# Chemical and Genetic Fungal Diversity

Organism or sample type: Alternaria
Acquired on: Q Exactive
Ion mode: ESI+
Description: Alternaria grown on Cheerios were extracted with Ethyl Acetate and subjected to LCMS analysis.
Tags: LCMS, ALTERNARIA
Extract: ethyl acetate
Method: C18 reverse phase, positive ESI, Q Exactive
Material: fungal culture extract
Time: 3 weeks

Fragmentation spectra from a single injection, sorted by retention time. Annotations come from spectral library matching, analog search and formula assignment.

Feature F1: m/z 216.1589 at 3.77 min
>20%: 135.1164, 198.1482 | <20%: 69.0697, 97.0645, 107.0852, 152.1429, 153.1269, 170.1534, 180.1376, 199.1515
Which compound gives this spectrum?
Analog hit: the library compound | CCCC(C)CC(CN)CC(=O)O | [M+H]+ | delta +27.9949 | +CO. Likely C11H21NO3, observed as [M+H]+. The formula is firmer than the structure.
Assigned peaks: 69.0697 C5H9+ loss of C6H13NO3 | 97.0645 C6H9O+ loss of C5H13NO2 | 107.0852 C8H11+ loss of C3H11NO3 | 135.1164 C10H15+ loss of CH7NO3 | 152.1429 C10H18N+ loss of CH2O2 + H2O | 153.1269 C10H17O+ loss of CH5NO2 | 170.1534 C10H20NO+ loss of CH2O2 | 180.1376 C11H18NO+ loss of 2 H2O | 198.1482 C11H20NO2+ loss of H2O

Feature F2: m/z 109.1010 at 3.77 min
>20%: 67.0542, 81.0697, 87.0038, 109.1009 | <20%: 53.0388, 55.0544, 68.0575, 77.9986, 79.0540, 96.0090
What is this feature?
Ion formula C8H13+; adduct and structure open. Estimated probability 1.00.
Assigned peaks: 53.0388 C4H5+ loss of C4H8 | 55.0544 C4H7+ loss of C4H6 | 67.0542 C5H7+ loss of C3H6 | 79.0540 C6H7+ loss of C2H6 | 81.0697 C6H9+ loss of C2H4 | 109.1009 precursor

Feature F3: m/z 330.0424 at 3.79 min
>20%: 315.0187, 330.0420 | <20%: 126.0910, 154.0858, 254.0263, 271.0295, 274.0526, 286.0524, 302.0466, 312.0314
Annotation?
C16H12NO5S+; most likely C16H11NO5S as [M+H]+. No structure assigned. Estimated probability 0.95.
Assigned peaks: 254.0263 C14H8NO2S+ loss of C2H4O3 | 271.0295 C14H9NO3S+• | 274.0526 C14H12NO3S+ loss of C2O2 | 286.0524 C15H12NO3S+ loss of CO2 | 302.0466 C15H12NO4S+ loss of CO | 312.0314 C16H10NO4S+ loss of H2O | 315.0187 C15H9NO5S+• | 330.0420 precursor

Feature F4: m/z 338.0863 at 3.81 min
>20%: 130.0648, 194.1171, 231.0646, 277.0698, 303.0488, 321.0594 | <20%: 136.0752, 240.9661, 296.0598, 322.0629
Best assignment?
Ion formula C15H16NO8+; adduct and structure open. Estimated probability 1.00.
Assigned peaks: 231.0646 C13H11O4+ loss of C2H5NO4 | 277.0698 C14H13O6+ loss of CH3NO2 | 303.0488 C15H11O7+ loss of H2O + NH3 | 321.0594 C15H13O8+ loss of NH3

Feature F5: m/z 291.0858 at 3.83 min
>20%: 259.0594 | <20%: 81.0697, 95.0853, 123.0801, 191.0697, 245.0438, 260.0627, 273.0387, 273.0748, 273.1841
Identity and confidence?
C15H15O6+; most likely C15H14O6 as [M+H]+. No structure assigned. Estimated probability 0.92.
Assigned peaks: 81.0697 C6H9+ | 95.0853 C7H11+ loss of C8H4O6 | 123.0801 C8H11O+ loss of C7H4O5 | 191.0697 C11H11O3+ loss of C4H4O3 | 245.0438 C13H9O5+ loss of C2H6O | 259.0594 C14H11O5+ loss of CH4O | 273.0748 C15H13O5+ loss of H2O

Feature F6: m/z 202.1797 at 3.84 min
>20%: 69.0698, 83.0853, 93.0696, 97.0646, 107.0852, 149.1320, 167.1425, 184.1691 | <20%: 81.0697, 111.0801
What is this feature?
Ion formula C11H24NO2+; adduct and structure open. Estimated probability 1.00.
Assigned peaks: 69.0698 C5H9+ loss of C6H15NO2 | 81.0697 C6H9+ loss of C5H15NO2 | 83.0853 C6H11+ loss of C5H13NO2 | 93.0696 C7H9+ loss of C4H15NO2 | 97.0646 C6H9O+ loss of C5H15NO | 107.0852 C8H11+ loss of C3H13NO2 | 111.0801 C7H11O+ loss of C4H13NO | 149.1320 C11H17+ loss of 2 H2O + NH3 | 167.1425 C11H19O+ loss of H2O + NH3 | 184.1691 C11H22NO+ loss of H2O

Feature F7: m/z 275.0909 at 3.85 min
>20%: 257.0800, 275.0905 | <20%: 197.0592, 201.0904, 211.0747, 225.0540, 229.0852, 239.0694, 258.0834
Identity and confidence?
C15H15O5+; most likely C15H14O5 as [M+H]+. No structure assigned. Estimated probability 0.97.
Assigned peaks: 201.0904 C13H13O2+ loss of C2H2O3 | 211.0747 C14H11O2+ loss of CH2O2 + H2O | 229.0852 C14H13O3+ loss of CH2O2 | 239.0694 C15H11O3+ loss of 2 H2O | 257.0800 C15H13O4+ loss of H2O | 275.0905 precursor
Possible structures (probability): Altenuene, COc1cc(O)c2c(c1)C1=CC(O)C(O)CC1(C)OC2=O as [M+H-H2O]+ (0.06) | (R)Semivioxanthin, COc1cc(O)c2c(O)c3c(cc2c1)CC(C)OC3=O as [M+H]+ (0.05) | COc1cc(O)c2c(c1)C1=CC(=O)CCC1(C)OC2=O as [M+H]+ (in silico) (0.03) | not listed (0.86)

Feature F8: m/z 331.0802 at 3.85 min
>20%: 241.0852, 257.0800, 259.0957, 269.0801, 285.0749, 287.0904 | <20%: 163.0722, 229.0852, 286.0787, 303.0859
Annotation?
Ion formula C17H15O7+; adduct and structure open. Estimated probability 1.00.
Assigned peaks: 229.0852 C14H13O3+ loss of C3H2O4 | 241.0852 C15H13O3+ loss of C2H2O4 | 257.0800 C15H13O4+ loss of C2H2O3 | 259.0957 C15H15O4+ loss of C2O3 | 269.0801 C16H13O4+ loss of CH2O3 | 285.0749 C16H13O5+ loss of CH2O2 | 287.0904 C16H15O5+ loss of CO2 | 303.0859 C16H15O6+ loss of CO

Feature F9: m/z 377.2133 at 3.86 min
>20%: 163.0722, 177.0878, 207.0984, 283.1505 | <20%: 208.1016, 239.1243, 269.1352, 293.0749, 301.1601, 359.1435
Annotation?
Level 2: C14H28N6O6 | [M+H]+ | COCN(CO)c1nc(N(COC)COC)nc(N(COC)COC)n1.
Assigned peaks: 163.0722 C6H7N6+ | 177.0878 C7H9N6+ | 207.0984 C8H11N6O+ loss of C6H18O5 | 283.1505 C11H19N6O3+ loss of C3H10O3

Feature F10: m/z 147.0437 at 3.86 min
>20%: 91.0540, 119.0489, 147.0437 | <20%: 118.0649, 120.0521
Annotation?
Ion formula C9H7O2+; adduct and structure open. Estimated probability 1.00.
Assigned peaks: 91.0540 C7H7+ loss of C2O2 | 119.0489 C8H7O+ loss of CO | 147.0437 precursor

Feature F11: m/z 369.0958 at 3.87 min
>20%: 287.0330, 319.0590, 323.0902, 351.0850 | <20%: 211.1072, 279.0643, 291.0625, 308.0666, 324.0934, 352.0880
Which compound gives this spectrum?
Ion formula C20H17O7+; adduct and structure open. Estimated probability 1.00.
Assigned peaks: 279.0643 C17H11O4+ loss of C3H6O3 | 308.0666 C18H12O5+• | 319.0590 C19H11O5+ loss of CH6O2 | 323.0902 C19H15O5+ loss of CH2O2 | 351.0850 C20H15O6+ loss of H2O

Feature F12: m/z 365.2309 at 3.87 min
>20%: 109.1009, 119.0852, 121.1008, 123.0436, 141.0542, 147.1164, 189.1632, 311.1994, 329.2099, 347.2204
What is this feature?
Ion formula C21H33O5+; adduct and structure open. Estimated probability 1.00.
Assigned peaks: 109.1009 C8H13+ | 119.0852 C9H11+ | 123.0436 C7H7O2+ | 141.0542 C7H9O3+ | 147.1164 C11H15+ | 189.1632 C14H21+ loss of C7H12O5 | 311.1994 C21H27O2+ loss of 3 H2O | 329.2099 C21H29O3+ loss of 2 H2O | 347.2204 C21H31O4+ loss of H2O

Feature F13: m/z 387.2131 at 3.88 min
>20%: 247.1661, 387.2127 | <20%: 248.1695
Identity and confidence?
C21H32NaO5+; most likely C21H32O5 as [M+Na]+. No structure assigned. Estimated probability 0.98.
Assigned peaks: 247.1661 C14H24NaO2+ loss of C7H8O3 | 387.2127 precursor
Possible structures for C21H32O5 [M+Na]+ (probability): Talarolutin B, CC1CC(=O)C2=C(O1)OC1(C)CCC3C(C)(C)C(O)CC(O)C3(C)C1C2 (0.22) | Tricycloalternarene 6a, CC(CCC(O)C(C)(C)O)C1=CCC2(C)OC3=C(CC12)C(=O)CCC3O (0.11) | Tricycloalternarene E, CC(CO)CCCC(C)C1=CCC2(C)OC3=C(CC12O)C(=O)C(O)CC3 (0.11) | Tricycloalternarene 6b, CC(CCC(O)C(C)(C)O)C1=CCC2(C)OC3=C(CC12)C(=O)C(O)CC3 (0.08) | not listed (0.48)

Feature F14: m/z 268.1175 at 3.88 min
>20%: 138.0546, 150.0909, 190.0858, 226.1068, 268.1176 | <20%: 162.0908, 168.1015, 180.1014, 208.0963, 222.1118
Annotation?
Ion formula probably C13H18NO5+. Estimated probability 0.78.
Assigned peaks: 138.0546 C7H8NO2+ loss of C6H10O3 | 150.0909 C9H12NO+ loss of C4H6O4 | 162.0908 C10H12NO+ loss of C3H6O4 | 168.1015 C9H14NO2+ loss of C4H4O3 | 180.1014 C10H14NO2+ loss of C3H4O3 | 190.0858 C11H12NO2+ loss of C2H6O3 | 208.0963 C11H14NO3+ loss of C2H4O2 | 222.1118 C12H16NO3+ loss of CH2O2 | 226.1068 C11H16NO4+ loss of C2H2O | 268.1176 precursor

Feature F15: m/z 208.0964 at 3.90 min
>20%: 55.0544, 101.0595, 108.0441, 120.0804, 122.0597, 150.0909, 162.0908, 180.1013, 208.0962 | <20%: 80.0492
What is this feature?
Ion formula C11H14NO3+; adduct and structure open. Estimated probability 0.99.
Assigned peaks: 55.0544 C4H7+ loss of C7H7NO3 | 80.0492 C5H6N+ loss of C6H8O3 | 101.0595 C5H9O2+ loss of C6H5NO | 108.0441 C6H6NO+ loss of C5H8O2 | 120.0804 C8H10N+ loss of C3H4O3 | 122.0597 C7H8NO+ loss of C4H6O2 | 150.0909 C9H12NO+ loss of C2H2O2 | 162.0908 C10H12NO+ loss of CH2O2 | 180.1013 C10H14NO2+ loss of CO | 208.0962 precursor
Possible structures (probability): 5-[2-formyl-5-(hydroxymethyl)pyrrol-1-yl]pentanoic acid, O=Cc1ccc(CO)n1CCCCC(=O)O as [M+H-H2O]+ (in silico) (0.06) | CC(C)C1C(=O)OCc2ccc(C=O)n21 as [M+H]+ (0.06) | CC(CC(=O)O)Cn1c(C=O)ccc1CO as [M+H-H2O]+ (in silico) (0.03) | not listed (0.85)

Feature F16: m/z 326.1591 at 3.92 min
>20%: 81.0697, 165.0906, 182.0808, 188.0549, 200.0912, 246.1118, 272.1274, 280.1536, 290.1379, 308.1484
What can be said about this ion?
C16H24NO6+; most likely C16H23NO6 as [M+H]+. No structure assigned. Estimated probability 0.98.
Assigned peaks: 81.0697 C6H9+ | 165.0906 C10H13O2+ loss of C6H11NO4 | 182.0808 C9H12NO3+ loss of C7H12O3 | 188.0549 C7H10NO5+ loss of C9H14O | 200.0912 C9H14NO4+ loss of C7H10O2 | 246.1118 C14H16NO3+ loss of C2H8O3 | 272.1274 C16H18NO3+ loss of 3 H2O | 280.1536 C15H22NO4+ loss of CH2O2 | 290.1379 C16H20NO4+ loss of 2 H2O | 308.1484 C16H22NO5+ loss of H2O

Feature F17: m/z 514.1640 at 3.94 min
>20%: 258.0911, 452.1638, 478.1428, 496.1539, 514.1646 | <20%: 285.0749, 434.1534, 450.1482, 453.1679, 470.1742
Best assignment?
Formula only (level 4): C23H21F2N7O5, [M+H]+.
Assigned peaks: 434.1534 C22H18F2N7O+ loss of CH4O4 | 450.1482 C22H18F2N7O2+ loss of CH2O2 + H2O | 452.1638 C22H20F2N7O2+ loss of CH2O3 | 470.1742 C22H22F2N7O3+ loss of CO2 | 478.1428 C23H18F2N7O3+ loss of 2 H2O | 496.1539 C23H20F2N7O4+ loss of H2O | 514.1646 precursor

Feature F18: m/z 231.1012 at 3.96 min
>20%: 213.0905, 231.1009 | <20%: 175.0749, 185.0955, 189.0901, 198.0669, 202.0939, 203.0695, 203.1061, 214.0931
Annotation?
Ion formula C14H15O3+; adduct and structure open. Estimated probability 0.99.
Assigned peaks: 175.0749 C11H11O2+ loss of C3H4O | 185.0955 C13H13O+ loss of CH2O2 | 189.0901 C12H13O2+ loss of C2H2O | 198.0669 C13H10O2+• | 203.0695 C12H11O3+ loss of C2H4 | 203.1061 C13H15O2+ loss of CO | 213.0905 C14H13O2+ loss of H2O | 231.1009 precursor

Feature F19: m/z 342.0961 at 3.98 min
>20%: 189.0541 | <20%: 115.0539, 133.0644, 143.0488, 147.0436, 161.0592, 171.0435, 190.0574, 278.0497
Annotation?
Ion formula C18H16NO6+; adduct and structure open. Estimated probability 1.00.
Assigned peaks: 115.0539 C9H7+ | 133.0644 C9H9O+ | 143.0488 C10H7O+ loss of C8H9NO5 | 147.0436 C9H7O2+ loss of C9H9NO4 | 161.0592 C10H9O2+ loss of C8H7NO4 | 171.0435 C11H7O2+ loss of C7H9NO4 | 189.0541 C11H9O3+ loss of C7H7NO3

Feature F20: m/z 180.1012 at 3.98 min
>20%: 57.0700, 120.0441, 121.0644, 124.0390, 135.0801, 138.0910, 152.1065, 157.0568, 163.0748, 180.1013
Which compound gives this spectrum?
Ion formula probably C10H14NO2+. Estimated probability 0.87.
Assigned peaks: 57.0700 C4H9+ loss of C6H5NO2 | 120.0441 C7H6NO+ loss of C3H8O | 121.0644 C8H9O+ loss of C2H5NO | 124.0390 C6H6NO2+ loss of C4H8 | 135.0801 C9H11O+ loss of CH3NO | 138.0910 C8H12NO+ loss of C2H2O | 152.1065 C9H14NO+ loss of CO | 163.0748 C10H11O2+ loss of NH3 | 180.1013 precursor

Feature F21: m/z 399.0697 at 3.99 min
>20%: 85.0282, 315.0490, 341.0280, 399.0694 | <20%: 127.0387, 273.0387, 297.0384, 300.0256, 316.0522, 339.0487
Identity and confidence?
Ion formula C20H15O9+; adduct and structure open. Estimated probability 0.99.
Assigned peaks: 85.0282 C4H5O2+ | 127.0387 C6H7O3+ | 273.0387 C14H9O6+ loss of C6H6O3 | 297.0384 C16H9O6+ loss of C4H6O3 | 300.0256 C15H8O7+• | 315.0490 C16H11O7+ loss of C4H4O2 | 339.0487 C18H11O7+ loss of C2H4O2 | 341.0280 C17H9O8+ loss of C3H6O | 399.0694 precursor

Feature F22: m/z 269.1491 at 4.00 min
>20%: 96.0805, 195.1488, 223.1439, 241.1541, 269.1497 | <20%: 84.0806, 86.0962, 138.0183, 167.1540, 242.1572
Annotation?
C13H21N2O4+; most likely C13H20N2O4 as [M+H]+. No structure assigned. Estimated probability 0.96.
Assigned peaks: 84.0806 C5H10N+ loss of C8H11NO4 | 86.0962 C5H12N+ loss of C8H9NO4 | 96.0805 C6H10N+ loss of C7H11NO4 | 138.0183 C6H4NO3+ loss of C7H17NO | 167.1540 C10H19N2+ loss of C3H2O4 | 195.1488 C11H19N2O+ loss of C2H2O3 | 223.1439 C12H19N2O2+ loss of CH2O2 | 241.1541 C12H21N2O3+ loss of CO | 269.1497 precursor
Possible structures for C13H20N2O4 [M+H]+ (probability): Gramipiperazine B, CCC(C)C1NC(=O)C2CCCC(C(=O)O)N2C1=O (0.25) | CC(C)CC1NC(=O)C2CCCC(C(=O)O)N2C1=O (in silico) (0.03) | not listed (0.72)

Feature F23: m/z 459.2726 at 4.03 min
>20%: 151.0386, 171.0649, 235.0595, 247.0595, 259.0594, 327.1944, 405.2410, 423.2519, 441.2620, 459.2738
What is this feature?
Ion formula C27H39O6+; adduct and structure open. Estimated probability 1.00.
Assigned peaks: 151.0386 C8H7O3+ | 171.0649 C8H11O4+ | 235.0595 C12H11O5+ | 247.0595 C13H11O5+ | 259.0594 C14H11O5+ | 327.1944 C21H27O3+ loss of C6H12O3 | 405.2410 C27H33O3+ loss of 3 H2O | 423.2519 C27H35O4+ loss of 2 H2O | 441.2620 C27H37O5+ loss of H2O | 459.2738 precursor

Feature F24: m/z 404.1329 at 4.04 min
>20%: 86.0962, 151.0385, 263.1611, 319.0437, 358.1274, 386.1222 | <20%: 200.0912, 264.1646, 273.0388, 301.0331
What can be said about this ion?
C20H22NO8+; most likely C20H21NO8 as [M+H]+. No structure assigned. Estimated probability 0.92.
Assigned peaks: 86.0962 C5H12N+ | 151.0385 C8H7O3+ | 200.0912 C9H14NO4+ | 273.0388 C14H9O6+ loss of C6H13NO2 | 301.0331 C15H9O7+ loss of C5H13NO | 319.0437 C15H11O8+ loss of C5H11N | 358.1274 C19H20NO6+ loss of CH2O2 | 386.1222 C20H20NO7+ loss of H2O

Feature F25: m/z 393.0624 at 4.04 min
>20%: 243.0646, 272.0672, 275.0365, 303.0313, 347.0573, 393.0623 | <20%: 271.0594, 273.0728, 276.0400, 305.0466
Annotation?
C18H17O8S+; most likely C18H16O8S as [M+H]+. No structure assigned. Estimated probability 0.96.
Assigned peaks: 243.0646 C14H11O4+ loss of C4H6O4S | 271.0594 C15H11O5+ loss of C3H6O3S | 272.0672 C15H12O5+• | 275.0365 C14H11O4S+ loss of C4H6O4 | 303.0313 C15H11O5S+ loss of C3H6O3 | 305.0466 C15H13O5S+ loss of C3H4O3 | 347.0573 C17H15O6S+ loss of CH2O2 | 393.0623 precursor

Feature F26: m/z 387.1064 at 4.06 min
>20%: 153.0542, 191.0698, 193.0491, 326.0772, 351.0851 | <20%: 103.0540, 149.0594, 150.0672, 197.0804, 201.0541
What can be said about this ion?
C20H19O8+; most likely C20H18O8 as [M+H]+. No structure assigned. Estimated probability 0.92.
Assigned peaks: 103.0540 C8H7+ | 149.0594 C9H9O2+ | 150.0672 C9H10O2+• | 153.0542 C8H9O3+ | 191.0698 C11H11O3+ loss of C9H8O5 | 193.0491 C10H9O4+ loss of C10H10O4 | 197.0804 C10H13O4+ loss of C10H6O4 | 201.0541 C12H9O3+ loss of C8H10O5 | 326.0772 C18H14O6+• | 351.0851 C20H15O6+ loss of 2 H2O
Possible structures for C20H18O8 [M+H]+ (probability): DCA-CC, COc1cc(C2Oc3c(OC)cc(C=CC(=O)O)cc3C2C(=O)O)ccc1O (0.09) | COc1cc(C=CC(=O)O)ccc1Oc1cc(C=CC(=O)O)cc(OC)c1O (0.04) | not listed (0.87)

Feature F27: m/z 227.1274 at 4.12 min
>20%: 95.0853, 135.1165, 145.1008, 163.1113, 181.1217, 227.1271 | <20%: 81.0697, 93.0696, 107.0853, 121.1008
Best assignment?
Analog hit: Dodecanedioic acid | O=C(O)CCCCCCCCCCC(=O)O | [M+H]+ | delta -4.0313 | -H4. So [M+H]+ of C12H18O4. The link is tentative.
Assigned peaks: 81.0697 C6H9+ loss of C6H10O4 | 93.0696 C7H9+ loss of C5H10O4 | 95.0853 C7H11+ loss of C5H8O4 | 107.0853 C8H11+ loss of C4H8O4 | 135.1165 C10H15+ loss of C2H4O4 | 145.1008 C11H13+ loss of CH6O4 | 163.1113 C11H15O+ loss of CH2O2 + H2O | 181.1217 C11H17O2+ loss of CH2O2 | 227.1271 precursor

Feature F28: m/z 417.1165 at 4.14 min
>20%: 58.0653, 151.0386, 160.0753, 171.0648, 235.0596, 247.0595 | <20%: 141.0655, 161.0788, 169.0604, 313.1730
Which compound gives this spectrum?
C21H21O9+; most likely C21H20O9 as [M+H]+. No structure assigned. Estimated probability 0.96.
Assigned peaks: 151.0386 C8H7O3+ | 171.0648 C8H11O4+ | 235.0596 C12H11O5+ loss of C9H10O4 | 247.0595 C13H11O5+ loss of C8H10O4

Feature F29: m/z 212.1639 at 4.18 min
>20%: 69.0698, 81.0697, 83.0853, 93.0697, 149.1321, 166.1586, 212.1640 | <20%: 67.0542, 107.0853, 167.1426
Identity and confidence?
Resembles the [M+H-H2O]+ spectrum of Dodecanedioic acid (O=C(O)CCCCCCCCCCC(=O)O, m/z 213.1485); the precursor differs by +HN -O. That gives C12H22NO2+. The link is tentative.
Assigned peaks: 67.0542 C5H7+ loss of C7H15NO2 | 69.0698 C5H9+ loss of C7H13NO2 | 81.0697 C6H9+ loss of C6H13NO2 | 83.0853 C6H11+ loss of C6H11NO2 | 93.0697 C7H9+ loss of C5H13NO2 | 107.0853 C8H11+ loss of C4H11NO2 | 149.1321 C11H17+ loss of CH5NO2 | 166.1586 C11H20N+ loss of CH2O2 | 167.1426 C11H19O+ loss of CH3NO | 212.1640 precursor

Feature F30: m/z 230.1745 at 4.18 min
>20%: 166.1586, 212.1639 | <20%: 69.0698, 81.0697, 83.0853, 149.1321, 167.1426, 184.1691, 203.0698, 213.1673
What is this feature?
C12H24NO3+; most likely C12H23NO3 as [M+H]+. No structure assigned. Estimated probability 0.98.
Assigned peaks: 69.0698 C5H9+ loss of C7H15NO3 | 81.0697 C6H9+ loss of C6H15NO3 | 83.0853 C6H11+ loss of C6H13NO3 | 149.1321 C11H17+ loss of CH7NO3 | 166.1586 C11H20N+ loss of CH2O2 + H2O | 167.1426 C11H19O+ loss of CH5NO2 | 184.1691 C11H22NO+ loss of CH2O2 | 212.1639 C12H22NO2+ loss of H2O
Possible structures for C12H23NO3 [M+H]+ (probability): 12-amino-12-oxododecanoic acid, NC(=O)CCCCCCCCCCC(=O)O (in silico) (0.21) | not listed (0.79)
